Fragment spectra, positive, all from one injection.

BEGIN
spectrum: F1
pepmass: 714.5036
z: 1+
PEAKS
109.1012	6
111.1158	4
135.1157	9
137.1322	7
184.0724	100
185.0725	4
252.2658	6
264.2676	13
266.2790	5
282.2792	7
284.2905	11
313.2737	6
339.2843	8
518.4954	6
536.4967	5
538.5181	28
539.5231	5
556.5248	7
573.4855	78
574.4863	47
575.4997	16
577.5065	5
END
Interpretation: The ion is C39H73NO8P+. Likely class: Glycerophospholipids. Retention time: 691 s.
Assigned peaks: 109.1012 C8H13+; 111.1158 C8H15+; 135.1157 C10H15+; 137.1322 C10H17+; 252.2658 C17H34N+; 264.2676 C18H34N+; 282.2792 C18H36NO+; 284.2905 C18H38NO+; 313.2737 C19H37O3+; 339.2843 C21H39O3+; 538.5181 C34H68NO3+ (loss of C5H5O5P); 556.5248 C34H70NO4+ (loss of C5H3O4P); 573.4855 C37H65O4+ (loss of C2H8NO4P); 575.4997 C37H67O4+ (loss of C2H6NO4P)

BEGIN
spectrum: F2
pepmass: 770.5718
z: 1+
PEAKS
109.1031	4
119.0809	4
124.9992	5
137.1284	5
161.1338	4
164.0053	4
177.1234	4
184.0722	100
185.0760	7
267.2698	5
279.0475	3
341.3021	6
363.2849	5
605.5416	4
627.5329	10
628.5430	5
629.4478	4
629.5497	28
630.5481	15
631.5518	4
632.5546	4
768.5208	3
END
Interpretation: The ion is C43H81NO8P+. Likely class: Glycerophospholipids. Retention time: 484 s.
Assigned peaks: 124.9992 C2H6O4P+; 341.3021 C21H41O3+; 363.2849 C23H39O3+; 627.5329 C41H71O4+ (loss of C2H10NO4P); 629.5497 C41H73O4+ (loss of C2H8NO4P)

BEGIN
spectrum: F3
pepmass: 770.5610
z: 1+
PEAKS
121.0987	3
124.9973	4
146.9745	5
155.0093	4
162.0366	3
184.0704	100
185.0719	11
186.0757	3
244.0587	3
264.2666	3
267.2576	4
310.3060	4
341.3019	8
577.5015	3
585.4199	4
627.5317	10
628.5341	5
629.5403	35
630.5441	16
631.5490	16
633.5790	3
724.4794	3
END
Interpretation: The ion is C43H81NO8P+. Likely class: Glycerophospholipids. Retention time: 485 s.
Assigned peaks: 155.0093 C3H8O5P+; 341.3019 C21H41O3+; 627.5317 C41H71O4+ (loss of C2H10NO4P); 628.5341 C37H75NO4P+ (loss of C6H6O4)

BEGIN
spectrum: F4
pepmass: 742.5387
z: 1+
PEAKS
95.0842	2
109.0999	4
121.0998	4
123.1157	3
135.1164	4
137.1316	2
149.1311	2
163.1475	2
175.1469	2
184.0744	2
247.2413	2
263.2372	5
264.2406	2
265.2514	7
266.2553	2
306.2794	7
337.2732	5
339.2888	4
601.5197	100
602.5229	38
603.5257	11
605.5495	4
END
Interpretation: Level 3: PE 36:3 | C41H76NO8P | [M+H]+. Retention time: 740 s.
Assigned peaks: 121.0998 C9H13+; 263.2372 C18H31O+; 265.2514 C18H33O+; 306.2794 C20H36NO+; 337.2732 C21H37O3+; 339.2888 C21H39O3+; 601.5197 C39H69O4+ (loss of C2H8NO4P); 605.5495 C39H73O4+ (loss of C2H4NO4P)

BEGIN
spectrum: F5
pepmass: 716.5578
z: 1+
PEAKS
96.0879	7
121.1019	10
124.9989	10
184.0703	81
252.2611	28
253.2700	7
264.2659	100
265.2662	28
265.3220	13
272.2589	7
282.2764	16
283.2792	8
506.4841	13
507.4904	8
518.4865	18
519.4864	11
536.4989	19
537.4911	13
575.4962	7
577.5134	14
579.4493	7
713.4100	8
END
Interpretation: [M+H]+ of PC O-32:2, C40H78NO7P (rule-based lipid annotation). Sum composition; the individual chains are not resolved. Retention time: 534 s.
Assigned peaks: 121.1019 C9H13+; 124.9989 C2H6O4P+; 264.2659 C18H34N+; 272.2589 C16H34NO2+; 282.2764 C18H36NO+; 507.4904 C37H63+; 536.4989 C34H66NO3+ (loss of C6H13O4P)

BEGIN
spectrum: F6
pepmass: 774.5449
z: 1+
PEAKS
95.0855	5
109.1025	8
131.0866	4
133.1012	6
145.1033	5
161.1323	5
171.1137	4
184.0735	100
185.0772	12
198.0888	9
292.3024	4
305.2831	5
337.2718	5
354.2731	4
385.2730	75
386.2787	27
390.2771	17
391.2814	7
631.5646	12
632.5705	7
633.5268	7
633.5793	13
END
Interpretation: The ion is C45H77NO7P+. Likely class: Glycerophospholipids. Retention time: 742 s.
Assigned peaks: 95.0855 C7H11+; 133.1012 C10H13+; 161.1323 C12H17+; 305.2831 C21H37O+; 337.2718 C21H37O3+; 631.5646 C41H75O4+ (loss of C4H2NO3P); 632.5705 C44H74NO+ (loss of CH3O6P)

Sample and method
Organism: Homo sapiens
MS platform: maXis
Preparation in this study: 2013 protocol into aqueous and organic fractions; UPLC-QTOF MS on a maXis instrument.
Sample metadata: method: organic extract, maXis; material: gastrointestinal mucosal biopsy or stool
Study: Human dataset
Tags: Human, Gastrointestinal tract
